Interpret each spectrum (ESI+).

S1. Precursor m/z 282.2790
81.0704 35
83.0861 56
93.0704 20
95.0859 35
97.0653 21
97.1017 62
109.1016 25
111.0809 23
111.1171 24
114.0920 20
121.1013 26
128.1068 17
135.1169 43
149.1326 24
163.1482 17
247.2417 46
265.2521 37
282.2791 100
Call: The ion is C18H36NO+. May be an in-source fragment. (p = 1.00). It comes off at 12.4 min.
Fragment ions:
  81.0704 C6H9+
  83.0861 C6H11+
  93.0704 C7H9+
  95.0859 C7H11+
  97.0653 C6H9O+
  97.1017 C7H13+
  109.1016 C8H13+
  111.0809 C7H11O+
  111.1171 C8H15+
  114.0920 C6H12NO+
  121.1013 C9H13+
  128.1068 C7H14NO+
  135.1169 C10H15+
  149.1326 C11H17+
  247.2417 C18H31+ (loss of H2O + NH3)
  282.2791 precursor

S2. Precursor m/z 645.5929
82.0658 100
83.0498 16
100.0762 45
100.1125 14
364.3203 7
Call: Best ion formula, uncertain: C41H77N2O3+. (p = 0.57). It comes off at 12.4 min.
Fragment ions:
  82.0658 C5H8N+
  83.0498 C5H7O+
  100.0762 C5H10NO+
  100.1125 C6H14N+
Structure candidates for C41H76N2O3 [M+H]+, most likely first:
  CCCCCCCCC=CCCCCCCCC(=O)NC(CCC(C)=O)NC(=O)CCCCCCCC=CCCCCCCCC (in silico): 0.14
  none of these: 0.86

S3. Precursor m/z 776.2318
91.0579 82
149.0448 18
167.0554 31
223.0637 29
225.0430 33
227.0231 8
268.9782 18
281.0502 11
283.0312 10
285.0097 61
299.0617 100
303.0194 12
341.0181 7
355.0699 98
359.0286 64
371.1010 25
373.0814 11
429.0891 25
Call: No annotation. It comes off at 12.4 min.

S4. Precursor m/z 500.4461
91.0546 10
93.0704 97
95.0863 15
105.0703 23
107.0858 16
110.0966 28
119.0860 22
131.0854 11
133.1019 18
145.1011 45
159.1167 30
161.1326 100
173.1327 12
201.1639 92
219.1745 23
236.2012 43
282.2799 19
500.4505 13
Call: The ion is C33H58NO2+. (p = 0.91). It comes off at 12.4 min.
Fragment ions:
  91.0546 C7H7+
  93.0704 C7H9+
  95.0863 C7H11+
  105.0703 C8H9+
  107.0858 C8H11+
  110.0966 C7H12N+
  119.0860 C9H11+
  131.0854 C10H11+
  133.1019 C10H13+
  145.1011 C11H13+
  159.1167 C12H15+
  161.1326 C12H17+
  173.1327 C13H17+
  201.1639 C15H21+
  219.1745 C15H23O+
  236.2012 C15H26NO+
  282.2799 C18H36NO+
  500.4505 precursor

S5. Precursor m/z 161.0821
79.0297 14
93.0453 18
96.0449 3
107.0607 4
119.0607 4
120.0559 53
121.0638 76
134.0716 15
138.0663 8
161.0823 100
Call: The ion is C8H9N4+. (p = 1.00). It comes off at 12.4 min.
Fragment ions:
  79.0297 C4H3N2+ (loss of C4H6N2)
  93.0453 C5H5N2+ (loss of C3H4N2)
  107.0607 C6H7N2+ (loss of C2H2N2)
  119.0607 C7H7N2+ (loss of CH2N2)
  120.0559 C6H6N3+ (loss of C2H3N)
  121.0638 C6H7N3+•
  134.0716 C7H8N3+ (loss of HCN)
  161.0823 precursor

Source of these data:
Source given for the study: environmental samples
Instrument: Q Exactive
Preparation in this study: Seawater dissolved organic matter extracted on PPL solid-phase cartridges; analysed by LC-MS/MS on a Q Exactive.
Run details: setting: coastal survey (MBHUI); extract: PPL solid phase extraction; material: seawater dissolved organic matter (PPL extract)
Title: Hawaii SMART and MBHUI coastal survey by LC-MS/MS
